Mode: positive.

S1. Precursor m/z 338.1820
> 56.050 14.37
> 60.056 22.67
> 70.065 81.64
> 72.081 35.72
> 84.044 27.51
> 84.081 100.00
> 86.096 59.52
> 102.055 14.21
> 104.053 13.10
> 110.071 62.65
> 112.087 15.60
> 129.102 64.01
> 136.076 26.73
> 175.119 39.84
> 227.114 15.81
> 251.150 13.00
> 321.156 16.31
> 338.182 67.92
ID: Fragments: 175.119 C6H15N4O2+, 129.102 C6H13N2O+, 110.071 C5H8N3+, 86.096 C5H12N+, 84.081 C5H10N+, 70.065 C4H8N+. The ion is C15H24N5O4+. Confidence 0.99. RT = 0.3 min

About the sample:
Organism or sample type: Parabacteroides goldsteinii
Instrument: Q Exactive
Preparation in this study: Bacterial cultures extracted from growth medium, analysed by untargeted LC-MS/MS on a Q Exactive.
Sample metadata: strain: G000969835 | Parabacteroides goldsteinii CL02T12C30; treatment: no bile acids (control); material: bacterial culture; time: 0 h
Study: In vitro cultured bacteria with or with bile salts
